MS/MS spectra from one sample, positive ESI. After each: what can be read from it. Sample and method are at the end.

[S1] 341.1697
341.1688, Intensität 100 "C16H25N2O6+ (precursor)"; 295.1643, Intensität 11 "C15H23N2O4+ (loss of CH2O2)"; 254.1016, Intensität 4 "C12H16NO5+ (loss of C4H9NO)"; 236.0906, Intensität 1 "C12H14NO4+"; 215.0164, Intensität 1; 208.0964, Intensität 4 "C11H14NO3+"; 204.0659, Intensität 1; 194.0807, Intensität 4 "C10H12NO3+"; 185.0916, Intensität 5 "C8H13N2O3+"; 174.0997, Intensität 3; 167.0700, Intensität 1 "C9H11O3+"; 162.0550, Intensität 2 "C9H8NO2+"; 148.0596, Intensität 1 "C5H10NO4+"; 140.0700, Intensität 1 "C7H10NO2+"; 130.0489, Intensität 1 "C5H8NO3+"; 120.0803, Intensität 1 "C8H10N+"; 118.0861, Intensität 16 "C5H12NO2+"; 97.0286, Intensität 4 "C5H5O2+"; 84.0447, Intensität 2 "C4H6NO+"; 70.0656, Intensität 16 "C4H8N+"; 60.0813, Intensität 2 "C3H10N+"; 58.0657, Intensität 1 "C3H8N+"
-> Likely formula C16H24N2O6 ([M+H]+, ion C16H25N2O6+). Class: Carboxylic acids and derivatives. Retention time: 2.3 min.
Possible structures for C16H24N2O6 [M+H]+ (probability): 22% Miridesap, O=C(O)C1CCCN1C(=O)CCCCC(=O)N1CCCC1C(=O)O; 78% other

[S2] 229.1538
229.1575, Intensität 6; 186.1051, Intensität 14; 184.0632, Intensität 3; 127.0321, Intensität 19; 117.0740, Intensität 3; 116.0705, Intensität 100 "C5H10NO2+"; 86.0967, Intensität 47 "C5H12N+"; 85.0288, Intensität 4; 70.0656, Intensität 16 "C4H8N+"; 69.0704, Intensität 3 "C5H9+"; 60.0814, Intensität 6
-> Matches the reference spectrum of H-Ile-Pro-OH. Formula C11H20N2O3, ion [M+H]+, structure CCC(C)C(N)C(=O)N1CCCC1C(=O)O. Regioisomers cannot be ruled out by MS2. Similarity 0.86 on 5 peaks. Retention time: 2.3 min.

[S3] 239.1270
211.9404, Intensität 7; 194.0457, Intensität 6; 193.9296, Intensität 30; 188.9244, Intensität 7; 170.9144, Intensität 14; 166.1224, Intensität 5; 163.0749, Intensität 92 "C10H11O2+ (loss of C3H8O2)"; 150.0547, Intensität 5; 149.0226, Intensität 5; 139.0755, Intensität 6 "C8H11O2+"; 133.0854, Intensität 4; 119.0858, Intensität 4; 105.0337, Intensität 100 "C7H5O+"; 103.0757, Intensität 7 "C5H11O2+"; 95.0493, Intensität 12 "C6H7O+"; 91.0546, Intensität 6 "C7H7+"; 89.0601, Intensität 18 "C4H9O2+"; 87.0446, Intensität 4 "C4H7O2+"; 85.0287, Intensität 6 "C4H5O2+"; 81.0704, Intensität 6 "C6H9+"; 73.0289, Intensität 4 "C3H5O2+"; 59.0498, Intensität 35 "C3H7O+"
-> Likely formula C13H18O4 ([M+H]+, ion C13H19O4+). Retention time: 2.2 min.
Possible structures for C13H18O4 [M+H]+ (probability): 14% 2-[2-(2-methoxyethoxy)ethoxy]-1-phenylethanone, COCCOCCOCC(=O)c1ccccc1; 9% 1-(2-hydroxypropoxy)propan-2-yl benzoate, CC(O)COCC(C)OC(=O)c1ccccc1; 77% other

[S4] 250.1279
197.0811, Intensität 4 "C10H13O4+ (loss of 2 H2O + NH3)"; 186.0770, Intensität 12; 177.0546, Intensität 7; 168.0658, Intensität 14 "C8H10NO3+ (loss of C2H10O3)"; 161.0961, Intensität 24; 149.0229, Intensität 55; 144.0650, Intensität 23 "C6H10NO3+"; 138.0545, Intensität 100 "C7H8NO2+"; 136.0617, Intensität 6; 126.0552, Intensität 23 "C6H8NO2+"; 120.0658, Intensität 13 "C4H10NO3+"; 120.0575, Intensität 5; 118.0779, Intensität 12 "C9H10+•"; 109.0653, Intensität 5 "C7H9O+"; 102.0553, Intensität 6 "C4H8NO2+"; 99.0442, Intensität 5 "C5H7O2+"; 98.9846, Intensität 7; 98.0602, Intensität 4; 84.0448, Intensität 31 "C4H6NO+"; 81.0704, Intensität 5 "C6H9+"; 69.0342, Intensität 6 "C4H5O+"; 59.0497, Intensität 6 "C3H7O+"
-> Likely formula C10H19NO6 ([M+H]+, ion C10H20NO6+). Retention time: 2.2 min.

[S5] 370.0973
285.0097, Intensität 23 "C7H9O12+ (loss of C5H11N)"; 187.0230, Intensität 8 "C7H7O6+"; 173.0209, Intensität 11; 172.9528, Intensität 9; 166.0858, Intensität 13 "C9H12NO2+"; 159.0285, Intensität 45 "C6H7O5+"; 155.0340, Intensität 8 "C7H7O4+"; 154.9409, Intensität 13; 151.9823, Intensität 7 "C2H2NO7+"; 141.0177, Intensität 100 "C6H5O4+"; 139.0382, Intensität 7 "C7H7O3+"; 136.9309, Intensität 7; 120.0810, Intensität 12; 113.9348, Intensität 7; 113.0235, Intensität 82 "C5H5O3+"; 98.9844, Intensität 39; 97.0285, Intensität 50 "C5H5O2+"; 91.0575, Intensität 12; 85.0286, Intensität 48 "C4H5O2+"; 73.0472, Intensität 30; 71.0134, Intensität 22 "C3H3O2+"; 69.0340, Intensität 27 "C4H5O+"
-> Likely formula C12H16O12 ([M+NH4]+, ion C12H20NO12+). Retention time: 2.2 min.

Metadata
Organisms in the study include: Bacteria, Fungi
Mass spectrometer: Q Exactive Plus
Run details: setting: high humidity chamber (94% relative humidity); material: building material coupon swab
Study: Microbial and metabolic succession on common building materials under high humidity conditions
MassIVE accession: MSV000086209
